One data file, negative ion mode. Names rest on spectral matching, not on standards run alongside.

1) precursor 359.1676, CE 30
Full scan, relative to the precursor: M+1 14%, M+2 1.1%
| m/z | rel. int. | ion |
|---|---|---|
| 359.167 | 13 | precursor |
| 341.161 | 17 | C13H21N6O5- |
| 329.156 | 62 | C12H21N6O5- |
| 317.153 | 6 |  |
| 312.152 | 5 |  |
| 312.127 | 7 |  |
| 299.131 | 6 |  |
| 287.136 | 100 | C11H19N4O5- |
| 286.239 | 4 |  |
| 285.158 | 5 | C12H21N4O4- |
| 282.115 | 9 |  |
| 269.119 | 15 | C6H17N6O6- |
| 268.141 | 6 | C11H18N5O3- |
| 243.152 | 64 |  |
| 230.124 | 22 | C8H16N5O3- |
| 228.118 | 4 |  |
| 226.126 | 4 |  |
| 213.095 | 3 |  |
| 208.120 | 3 |  |
| 201.134 | 61 | C8H17N4O2- |
| 194.933 | 4 |  |
| 188.101 | 5 |  |
| 186.135 | 3 |  |
| 173.103 | 55 | C6H13N4O2- |
| 169.107 | 5 |  |
| 167.045 | 8 |  |
| 156.082 | 7 |  |
| 155.049 | 6 |  |
| 144.120 | 7 |  |
| 136.048 | 3 |  |
| 131.082 | 32 | C5H11N2O2- |
| 130.059 | 5 |  |
| 126.021 | 5 |  |
| 114.017 | 4 |  |
| 96.007 | 3 |  |
| 59.014 | 15 | C2H3O2- |
Identity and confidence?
Ion C13H23N6O6-, likely [M-H]- of C13H24N6O6; structure open. Class: Polypeptides. Observed at 6.6 min.

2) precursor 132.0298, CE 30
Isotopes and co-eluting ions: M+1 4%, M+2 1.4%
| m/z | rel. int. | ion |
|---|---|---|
| 132.032 | 3 |  |
| 115.011 | 3 |  |
| 88.040 | 100 | C3H6NO2- |
| 72.008 | 10 | C2H2NO2- |
| 71.014 | 23 | C3H3O2- |
| 44.999 | 2 |  |
| 43.001 | 1 |  |
| 42.035 | 4 |  |
| 41.999 | 8 | CNO- |
What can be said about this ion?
Ion formula C4H6NO4-; adduct and structure open. Class: Carboxylic acids and derivatives. Observed at 6.5 min.

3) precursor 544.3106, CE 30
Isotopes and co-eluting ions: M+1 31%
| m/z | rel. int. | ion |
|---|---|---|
| 544.309 | 100 | precursor |
| 527.303 | 1 |  |
| 527.281 | 8 | C23H39N6O8- |
| 526.313 | 2 |  |
| 526.296 | 3 | C23H40N7O7- |
| 526.213 | 3 |  |
| 514.353 | 3 |  |
| 514.333 | 2 |  |
| 514.299 | 40 | C22H40N7O7- |
| 500.282 | 11 | C21H38N7O7- |
| 497.291 | 3 |  |
| 497.263 | 4 |  |
| 480.261 | 2 | C21H34N7O6- |
| 480.247 | 1 |  |
| 480.229 | 1 |  |
| 471.213 | 3 |  |
| 398.225 | 1 |  |
| 269.121 | 2 |  |
| 229.130 | 2 | C9H17N4O3- |
| 145.097 | 1 |  |
Best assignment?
Level 4: C23H43N7O8 | [M-H]-. Observed at 6.5 min.

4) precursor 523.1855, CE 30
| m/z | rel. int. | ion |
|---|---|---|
| 523.178 | 31 |  |
| 505.188 | 28 |  |
| 409.146 | 31 |  |
| 392.118 | 100 |  |
| 392.097 | 24 |  |
| 374.126 | 12 | C11H21N5NaO8- |
| 374.107 | 86 |  |
| 350.099 | 6 |  |
| 265.143 | 25 |  |
| 264.056 | 30 |  |
| 246.051 | 10 |  |
| 246.038 | 10 |  |
| 242.065 | 21 |  |
| 240.112 | 5 |  |
| 141.014 | 7 |  |
| 127.052 | 14 |  |
| 61.987 | 14 |  |
| 59.017 | 24 |  |
What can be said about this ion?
Ion formula C18H28N8NaO9-; adduct and structure open. Class: Polypeptides. This ion alone may not settle the call. Observed at 6.7 min.

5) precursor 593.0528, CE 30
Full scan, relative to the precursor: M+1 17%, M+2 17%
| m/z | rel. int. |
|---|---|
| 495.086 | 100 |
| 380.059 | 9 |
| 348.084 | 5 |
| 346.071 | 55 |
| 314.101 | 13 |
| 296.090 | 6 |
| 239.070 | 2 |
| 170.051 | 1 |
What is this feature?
No annotation. Observed at 6.9 min.

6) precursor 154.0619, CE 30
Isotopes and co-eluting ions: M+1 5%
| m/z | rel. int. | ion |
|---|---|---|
| 93.045 | 100 | C5H5N2- |
| 81.045 | 38 | C4H5N2- (piece *Cc1cnc[nH]1) |
| 80.040 | 42 |  |
| 72.008 | 6 | C2H2NO2- |
| 71.013 | 41 |  |
| 67.032 | 41 | C3H3N2- |
| 66.036 | 35 | C4H4N- |
| 42.000 | 2 |  |
| 40.021 | 7 | C2H2N- |
What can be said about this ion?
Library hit: histidine; C6H9N3O2; [M-H]-; NC(Cc1cnc[nH]1)C(=O)O. No standard was run, so an isomer is possible. Belongs to Organic acids and derivatives / Carboxylic acids and derivatives. Observed at 6.5 min.

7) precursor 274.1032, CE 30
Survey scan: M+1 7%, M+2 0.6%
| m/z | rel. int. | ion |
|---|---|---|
| 256.096 | 6 |  |
| 238.077 | 7 |  |
| 212.098 | 13 |  |
| 194.093 | 26 | C9H12N3O2- |
| 168.112 | 3 |  |
| 151.084 | 6 |  |
| 145.062 | 90 | C5H9N2O3- |
| 137.067 | 9 |  |
| 135.059 | 2 |  |
| 133.083 | 5 |  |
| 130.047 | 3 |  |
| 129.063 | 1 |  |
| 128.036 | 100 | C5H6NO3- |
| 127.051 | 66 | C5H7N2O2- |
| 116.932 | 8 |  |
| 112.038 | 4 |  |
| 109.042 | 16 | C5H5N2O- |
| 101.071 | 3 |  |
| 96.960 | 6 |  |
| 84.045 | 10 | C4H6NO- |
| 82.031 | 6 | C4H4NO- |
| 74.029 | 3 |  |
| 58.030 | 3 |  |
| 41.999 | 2 |  |
What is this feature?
Ion formula C10H16N3O6-; adduct and structure open. Class: Carboxylic acids and derivatives. Observed at 6.9 min.

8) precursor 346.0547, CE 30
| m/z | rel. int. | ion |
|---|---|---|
| 246.055 | 22 |  |
| 211.002 | 100 |  |
| 210.993 | 20 | C7H4N2O4P- |
| 134.044 | 28 |  |
| 120.965 | 11 |  |
| 96.975 | 14 |  |
| 78.960 | 40 | O3P- |
Which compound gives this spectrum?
Ion formula C10H13N5O7P-; adduct and structure open. Class: Purine nucleotides. Observed at 6.5 min.

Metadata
Organism listed for the study: Galaxea fascicularis, Clavularia inflata
Mass spectrometer: ABI Sciex 6600 TripleTOF
Study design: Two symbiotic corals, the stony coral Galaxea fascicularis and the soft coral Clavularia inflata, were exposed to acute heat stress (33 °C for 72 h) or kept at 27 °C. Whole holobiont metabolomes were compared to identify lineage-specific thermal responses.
Sample: method: HILIC, negative mode; treatment: control (27 °C); material: whole coral holobiont; time: 72 h
Title: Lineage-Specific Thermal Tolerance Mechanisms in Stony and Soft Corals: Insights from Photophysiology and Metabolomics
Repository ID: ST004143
